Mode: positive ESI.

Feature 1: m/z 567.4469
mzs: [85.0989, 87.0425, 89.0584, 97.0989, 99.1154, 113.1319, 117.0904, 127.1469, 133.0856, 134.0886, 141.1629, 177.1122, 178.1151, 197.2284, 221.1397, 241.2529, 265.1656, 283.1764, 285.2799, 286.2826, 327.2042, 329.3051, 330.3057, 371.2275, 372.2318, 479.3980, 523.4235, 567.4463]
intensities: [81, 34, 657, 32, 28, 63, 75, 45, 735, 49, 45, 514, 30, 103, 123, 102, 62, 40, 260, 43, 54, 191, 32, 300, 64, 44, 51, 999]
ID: Ion C30H63O9+, likely [M+H]+ of C30H62O9; structure open. Retention time: 7.1 min.
Fragment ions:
- 567.4463 C30H63O9+ precursor
- 371.2275 C16H35O9+
- 329.3051 C20H41O3+
- 285.2799 C18H37O2+
- 283.1764 C12H27O7+
- 265.1656 C12H25O6+
- 241.2529 C16H33O+
- 177.1122 C8H17O4+
- 141.1629 C10H21+
- 133.0856 C6H13O3+
- 117.0904 C6H13O2+
- 113.1319 C8H17+
Ranked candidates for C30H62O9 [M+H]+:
- 0.49 CCCCCCCCCCCCCCOCCOCCOCCOCCOCCOCCOCCOCCO
- 0.51 other

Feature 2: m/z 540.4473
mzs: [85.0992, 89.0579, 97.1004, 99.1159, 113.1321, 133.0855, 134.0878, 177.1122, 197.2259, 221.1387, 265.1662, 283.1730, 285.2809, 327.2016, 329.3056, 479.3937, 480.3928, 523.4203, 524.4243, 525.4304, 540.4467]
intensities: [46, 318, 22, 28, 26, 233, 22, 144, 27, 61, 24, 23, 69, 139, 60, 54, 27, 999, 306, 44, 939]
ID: Ion C28H62NO8+, likely [M+NH4]+ of C28H58O8; structure open. Class: Organooxygen compounds. Retention time: 7.1 min.
Fragment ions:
- 540.4467 C28H62NO8+ precursor
- 523.4203 C28H59O8+ (NH3 lost)
- 479.3937 C26H55O7+ (C2H7NO lost)
- 327.2016 C14H31O8+
Ranked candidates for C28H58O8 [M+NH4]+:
- 0.52 CCCCCCCCCCCCCCOCCOCCOCCOCCOCCOCCOCCO
- 0.48 other

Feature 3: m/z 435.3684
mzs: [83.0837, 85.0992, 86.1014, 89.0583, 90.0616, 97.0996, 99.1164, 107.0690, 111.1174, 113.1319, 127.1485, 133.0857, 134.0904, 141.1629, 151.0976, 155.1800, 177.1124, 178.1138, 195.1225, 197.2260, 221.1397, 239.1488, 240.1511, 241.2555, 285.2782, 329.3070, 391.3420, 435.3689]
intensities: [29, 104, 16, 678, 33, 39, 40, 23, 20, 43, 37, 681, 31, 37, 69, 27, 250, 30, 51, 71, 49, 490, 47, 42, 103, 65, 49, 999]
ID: Ion C24H51O6+, likely [M+H]+ of C24H50O6; structure open. Retention time: 7.1 min.
Fragment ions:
- 435.3689 C24H51O6+ precursor
- 391.3420 C22H47O5+ (C2H4O lost)
- 285.2782 C18H37O2+
- 239.1488 C10H23O6+
- 197.2260 C14H29+
- 195.1225 C8H19O5+
- 151.0976 C6H15O4+
- 127.1485 C9H19+
- 113.1319 C8H17+
- 99.1164 C7H15+
Ranked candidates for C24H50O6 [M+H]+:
- 0.47 CCCCCCCCCCCCCCOCCOCCOCCOCCOCCO
- 0.53 other

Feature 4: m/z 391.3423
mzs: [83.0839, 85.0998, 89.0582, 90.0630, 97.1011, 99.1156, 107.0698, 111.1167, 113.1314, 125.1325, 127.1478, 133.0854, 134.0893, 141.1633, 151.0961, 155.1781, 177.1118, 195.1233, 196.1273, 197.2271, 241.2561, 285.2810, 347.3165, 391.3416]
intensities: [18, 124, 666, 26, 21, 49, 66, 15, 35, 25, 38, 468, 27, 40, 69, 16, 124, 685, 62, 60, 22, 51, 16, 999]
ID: Ion C22H47O5+, likely [M+H]+ of C22H46O5; structure open. Class: Organooxygen compounds. Retention time: 7.2 min.
Fragment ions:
- 391.3416 C22H47O5+ precursor
- 197.2271 C14H29+
- 195.1233 C8H19O5+
- 151.0961 C6H15O4+
- 141.1633 C10H21+
- 127.1478 C9H19+
- 107.0698 C4H11O3+
Ranked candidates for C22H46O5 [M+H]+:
- 0.48 2-[2-[2-(2-tetradecoxyethoxy)ethoxy]ethoxy]ethanol, CCCCCCCCCCCCCCOCCOCCOCCOCCO
- 0.52 other

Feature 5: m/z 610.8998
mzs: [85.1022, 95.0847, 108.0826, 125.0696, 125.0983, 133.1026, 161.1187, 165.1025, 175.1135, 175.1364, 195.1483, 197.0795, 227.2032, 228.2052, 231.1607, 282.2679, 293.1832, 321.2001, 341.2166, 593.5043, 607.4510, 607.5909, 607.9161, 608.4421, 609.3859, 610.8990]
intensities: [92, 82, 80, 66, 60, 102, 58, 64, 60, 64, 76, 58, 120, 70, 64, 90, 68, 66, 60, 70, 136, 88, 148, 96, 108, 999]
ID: Unknown. Retention time: 8.4 min.

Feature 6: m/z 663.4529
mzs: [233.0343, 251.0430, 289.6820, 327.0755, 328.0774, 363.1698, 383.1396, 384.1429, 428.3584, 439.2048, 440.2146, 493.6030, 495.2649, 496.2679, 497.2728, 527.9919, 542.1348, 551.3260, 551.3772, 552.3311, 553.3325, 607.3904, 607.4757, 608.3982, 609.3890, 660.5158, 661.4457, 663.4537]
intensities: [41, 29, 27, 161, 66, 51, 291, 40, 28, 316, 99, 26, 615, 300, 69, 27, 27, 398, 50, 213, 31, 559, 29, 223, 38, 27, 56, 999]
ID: Putatively Tris(2,4-di-tert-butylphenyl)phosphate (C42H63O4P, [M+H]+): CC(C)(C)c1ccc(OP(=O)(Oc2ccc(C(C)(C)C)cc2C(C)(C)C)Oc2ccc(C(C)(C)C)cc2C(C)(C)C)c(C(C)(C)C)c1. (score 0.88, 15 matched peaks). Retention time: 10.1 min.
Fragment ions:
- 663.4537 C42H64O4P+ precursor
- 608.3982 C38H57O4P+•
- 607.3904 C38H56O4P+ (C4H8 lost)
- 495.2649 C30H40O4P+
- 439.2048 C26H32O4P+
- 383.1396 C22H24O4P+
